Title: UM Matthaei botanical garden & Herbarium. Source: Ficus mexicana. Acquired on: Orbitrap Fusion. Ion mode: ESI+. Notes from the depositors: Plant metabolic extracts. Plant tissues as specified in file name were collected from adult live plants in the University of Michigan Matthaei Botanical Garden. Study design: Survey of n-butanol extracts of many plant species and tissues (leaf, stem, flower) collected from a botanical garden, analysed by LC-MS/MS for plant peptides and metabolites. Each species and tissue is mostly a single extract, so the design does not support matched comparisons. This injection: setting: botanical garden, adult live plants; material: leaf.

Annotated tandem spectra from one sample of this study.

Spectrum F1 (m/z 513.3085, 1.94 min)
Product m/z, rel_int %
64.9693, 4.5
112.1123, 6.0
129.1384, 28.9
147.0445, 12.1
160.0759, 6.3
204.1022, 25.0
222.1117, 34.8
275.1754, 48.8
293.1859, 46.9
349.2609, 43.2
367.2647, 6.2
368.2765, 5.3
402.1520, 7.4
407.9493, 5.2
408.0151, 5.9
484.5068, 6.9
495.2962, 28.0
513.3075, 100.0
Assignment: Likely formula C28H40N4O5 ([M+H]+, ion C28H41N4O5+). (p = 0.97).
Peaks:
  513.3075: precursor
  495.2962: C28H39N4O4+ loss of H2O
  367.2647: C25H35O2+
  349.2609: C19H33N4O2+
  293.1859: C16H25N2O3+
  275.1754: C16H23N2O2+
  204.1022: C12H14NO2+
  160.0759: C10H10NO+
  147.0445: C9H7O2+
  129.1384: C7H17N2+
  112.1123: C7H14N+

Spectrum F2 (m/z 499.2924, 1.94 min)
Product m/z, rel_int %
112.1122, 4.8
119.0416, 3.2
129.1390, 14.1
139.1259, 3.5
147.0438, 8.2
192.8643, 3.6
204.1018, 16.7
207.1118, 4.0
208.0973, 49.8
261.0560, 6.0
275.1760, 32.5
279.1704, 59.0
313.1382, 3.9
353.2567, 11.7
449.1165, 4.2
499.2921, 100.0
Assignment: Likely formula C27H38N4O5 ([M+H]+, ion C27H39N4O5+). (p = 0.97).
Peaks:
  499.2921: precursor
  279.1704: C15H23N2O3+
  275.1760: C16H23N2O2+
  261.0560: C17H9O3+
  208.0973: C11H14NO3+
  204.1018: C12H14NO2+
  147.0438: C9H7O2+
  129.1390: C7H17N2+
  112.1122: C7H14N+

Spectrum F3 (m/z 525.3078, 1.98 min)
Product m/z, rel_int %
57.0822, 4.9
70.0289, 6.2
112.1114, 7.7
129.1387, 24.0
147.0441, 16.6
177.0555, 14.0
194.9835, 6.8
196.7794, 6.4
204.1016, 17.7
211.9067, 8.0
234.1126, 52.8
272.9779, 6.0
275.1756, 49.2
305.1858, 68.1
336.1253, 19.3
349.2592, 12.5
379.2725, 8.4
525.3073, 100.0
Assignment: Likely formula C29H40N4O5 ([M+H]+, ion C29H41N4O5+). (p = 0.98).
Candidates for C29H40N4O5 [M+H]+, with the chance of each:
  COc1cc(C=CC(=O)N(CCCNCCCCNCCCN)C(=O)C=Cc2ccc(O)cc2)ccc1O (0.22)
  COc1cc(C=CC(=O)NCCCNCCCCNCCCNC(=O)C=Cc2ccc(O)cc2)ccc1O (in silico) (0.13)
  none of these (0.65)
Peaks:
  525.3073: precursor
  349.2592: C19H33N4O2+
  305.1858: C17H25N2O3+
  275.1756: C16H23N2O2+
  234.1126: C13H16NO3+
  204.1016: C12H14NO2+
  177.0555: C10H9O3+
  147.0441: C9H7O2+
  129.1387: C7H17N2+
  112.1114: C7H14N+
  70.0289: C3H4NO+

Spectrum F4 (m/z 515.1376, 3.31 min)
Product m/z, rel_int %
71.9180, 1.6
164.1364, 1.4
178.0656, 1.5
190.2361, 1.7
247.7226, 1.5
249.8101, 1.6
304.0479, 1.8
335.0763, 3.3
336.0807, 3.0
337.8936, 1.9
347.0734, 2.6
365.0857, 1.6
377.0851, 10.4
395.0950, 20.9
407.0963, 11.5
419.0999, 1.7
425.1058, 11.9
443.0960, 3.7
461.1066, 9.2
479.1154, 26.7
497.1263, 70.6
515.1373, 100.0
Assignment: Likely formula C20H28O14 ([M+Na]+, ion C20H28NaO14+). (p = 0.97).
Candidates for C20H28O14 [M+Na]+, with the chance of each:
  CC(=O)c1c(O)c(C2OC(CO)C(O)C(O)C2O)c(O)c(C2OC(CO)C(O)C(O)C2O)c1O (0.30)
  none of these (0.70)
Peaks:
  515.1373: precursor
  497.1263: C20H26NaO13+ loss of H2O
  425.1058: C17H22NaO11+ loss of C3H6O3
  395.0950: C16H20NaO10+

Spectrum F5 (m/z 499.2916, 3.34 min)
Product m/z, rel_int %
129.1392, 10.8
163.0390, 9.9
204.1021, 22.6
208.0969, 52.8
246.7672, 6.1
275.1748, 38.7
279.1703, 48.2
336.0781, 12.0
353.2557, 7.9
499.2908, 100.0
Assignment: Likely formula C27H38N4O5 ([M+H]+, ion C27H39N4O5+). (p = 0.98).
Peaks:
  499.2908: precursor
  353.2557: C18H33N4O3+
  279.1703: C15H23N2O3+
  275.1748: C16H23N2O2+
  208.0969: C11H14NO3+
  204.1021: C12H14NO2+
  163.0390: C9H7O3+
  129.1392: C7H17N2+

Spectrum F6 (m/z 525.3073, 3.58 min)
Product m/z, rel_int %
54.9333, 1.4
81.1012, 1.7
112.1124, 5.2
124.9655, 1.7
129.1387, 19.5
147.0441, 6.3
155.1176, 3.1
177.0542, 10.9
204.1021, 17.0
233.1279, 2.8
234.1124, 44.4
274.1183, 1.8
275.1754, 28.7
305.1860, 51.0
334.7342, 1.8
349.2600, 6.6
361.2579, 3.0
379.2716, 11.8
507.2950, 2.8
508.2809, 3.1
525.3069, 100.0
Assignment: Likely formula C29H40N4O5 ([M+H]+, ion C29H41N4O5+). (p = 0.99).
Candidates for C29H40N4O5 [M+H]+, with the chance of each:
  COc1cc(C=CC(=O)N(CCCNCCCCNCCCN)C(=O)C=Cc2ccc(O)cc2)ccc1O (0.22)
  COc1cc(C=CC(=O)NCCCNCCCCNCCCNC(=O)C=Cc2ccc(O)cc2)ccc1O (in silico) (0.13)
  none of these (0.65)
Peaks:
  525.3069: precursor
  508.2809: C29H38N3O5+ loss of NH3
  507.2950: C29H39N4O4+ loss of H2O
  379.2716: C20H35N4O3+
  349.2600: C19H33N4O2+
  305.1860: C17H25N2O3+
  275.1754: C16H23N2O2+
  234.1124: C13H16NO3+
  233.1279: C13H17N2O2+
  204.1021: C12H14NO2+
  177.0542: C10H9O3+
  155.1176: C8H15N2O+
  147.0441: C9H7O2+
  129.1387: C7H17N2+
  112.1124: C7H14N+

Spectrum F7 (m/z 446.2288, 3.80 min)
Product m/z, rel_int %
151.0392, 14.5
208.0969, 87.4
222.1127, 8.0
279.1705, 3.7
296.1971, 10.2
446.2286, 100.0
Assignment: Likely formula C23H31N3O6 ([M+H]+, ion C23H32N3O6+). (p = 0.94).
Candidates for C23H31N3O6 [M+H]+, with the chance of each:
  COc1cc(C(=O)NCCCCNCCCNC(=O)c2ccc(O)c(OC)c2)ccc1O (in silico) (0.14)
  O=C(Cc1ccc(O)c(O)c1)NCCCCNCCCNC(=O)Cc1ccc(O)c(O)c1 (0.11)
  COc1cccc(C(=O)NCCCCNCCCNC(=O)c2cccc(OC)c2O)c1O (in silico) (0.04)
  none of these (0.71)
Peaks:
  446.2286: precursor
  296.1971: C15H26N3O3+
  279.1705: C15H23N2O3+
  222.1127: C12H16NO3+
  208.0969: C11H14NO3+
  151.0392: C8H7O3+

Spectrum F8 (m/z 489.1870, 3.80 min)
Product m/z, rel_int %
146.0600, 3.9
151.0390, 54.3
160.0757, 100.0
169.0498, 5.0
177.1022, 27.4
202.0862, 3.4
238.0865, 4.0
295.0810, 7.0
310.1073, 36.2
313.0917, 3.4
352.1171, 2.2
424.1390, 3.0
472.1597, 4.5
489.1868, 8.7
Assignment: Likely formula C24H28N2O9 ([M+H]+, ion C24H29N2O9+). (p = 0.93).
Peaks:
  489.1868: precursor
  472.1597: C24H26NO9+ loss of NH3
  310.1073: C18H16NO4+
  295.0810: C14H15O7+
  177.1022: C10H13N2O+
  169.0498: C8H9O4+
  160.0757: C10H10NO+
  151.0390: C8H7O3+

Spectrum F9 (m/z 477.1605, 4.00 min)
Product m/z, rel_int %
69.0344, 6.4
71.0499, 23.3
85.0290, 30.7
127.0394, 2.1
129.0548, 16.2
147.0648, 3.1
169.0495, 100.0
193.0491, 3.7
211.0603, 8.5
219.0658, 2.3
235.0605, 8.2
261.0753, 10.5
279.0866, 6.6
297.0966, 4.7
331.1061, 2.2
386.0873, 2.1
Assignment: Composition C20H29O13+; not identified further. (p = 0.94).
Peaks:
  297.0966: C14H17O7+
  279.0866: C14H15O6+
  261.0753: C14H13O5+
  235.0605: C12H11O5+
  211.0603: C10H11O5+
  169.0495: C8H9O4+
  129.0548: C6H9O3+
  85.0290: C4H5O2+
  71.0499: C4H7O+
  69.0344: C4H5O+

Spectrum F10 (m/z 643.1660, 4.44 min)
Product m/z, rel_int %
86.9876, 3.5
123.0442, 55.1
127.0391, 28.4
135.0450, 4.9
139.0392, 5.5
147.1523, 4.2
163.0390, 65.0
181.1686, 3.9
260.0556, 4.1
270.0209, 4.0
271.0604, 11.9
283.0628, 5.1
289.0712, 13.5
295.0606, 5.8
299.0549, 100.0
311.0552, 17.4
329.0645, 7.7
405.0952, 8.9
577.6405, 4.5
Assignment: Likely formula C31H30O15 ([M+H]+, ion C31H31O15+). (p = 0.95).
Peaks:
  405.0952: C23H17O7+
  329.0645: C17H13O7+
  311.0552: C17H11O6+
  299.0549: C16H11O6+
  295.0606: C17H11O5+
  289.0712: C15H13O6+
  271.0604: C15H11O5+
  163.0390: C9H7O3+
  139.0392: C7H7O3+
  135.0450: C8H7O2+
  127.0391: C6H7O3+
  123.0442: C7H7O2+

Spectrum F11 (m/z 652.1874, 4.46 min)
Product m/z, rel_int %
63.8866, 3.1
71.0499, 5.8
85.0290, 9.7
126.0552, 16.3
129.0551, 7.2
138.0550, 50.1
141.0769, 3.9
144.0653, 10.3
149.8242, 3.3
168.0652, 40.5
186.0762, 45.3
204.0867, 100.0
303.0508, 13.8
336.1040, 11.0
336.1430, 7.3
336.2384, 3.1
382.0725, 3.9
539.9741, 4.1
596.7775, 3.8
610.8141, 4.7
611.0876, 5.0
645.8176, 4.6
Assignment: Likely formula C29H33NO16 ([M+H]+, ion C29H34NO16+). Likely class: Flavonoids. (p = 0.96).
Peaks:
  336.1430: C17H22NO6+
  336.1040: C23H14NO2+
  303.0508: C15H11O7+
  204.0867: C8H14NO5+
  186.0762: C8H12NO4+
  168.0652: C8H10NO3+
  144.0653: C6H10NO3+
  138.0550: C7H8NO2+
  129.0551: C6H9O3+
  126.0552: C6H8NO2+
  85.0290: C4H5O2+
  71.0499: C4H7O+

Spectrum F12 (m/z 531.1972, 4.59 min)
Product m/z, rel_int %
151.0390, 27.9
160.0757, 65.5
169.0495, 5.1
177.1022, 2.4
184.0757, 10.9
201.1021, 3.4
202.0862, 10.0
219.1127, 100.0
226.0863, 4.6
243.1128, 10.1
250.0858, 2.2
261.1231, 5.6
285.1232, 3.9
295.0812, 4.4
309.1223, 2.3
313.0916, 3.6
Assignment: Likely formula C26H30N2O10 ([M+H]+, ion C26H31N2O10+). (p = 0.98).
Candidates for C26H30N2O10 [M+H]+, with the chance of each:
  COc1cc(C(=O)OCC2OC(Oc3ccc4[nH]cc(CCNC(C)=O)c4c3)C(O)C(O)C2O)ccc1O (in silico) (0.11)
  none of these (0.89)
Peaks:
  295.0812: C14H15O7+
  261.1231: C14H17N2O3+
  243.1128: C14H15N2O2+
  226.0863: C14H12NO2+
  219.1127: C12H15N2O2+
  202.0862: C12H12NO2+
  184.0757: C12H10NO+
  169.0495: C8H9O4+
  160.0757: C10H10NO+
  151.0390: C8H7O3+
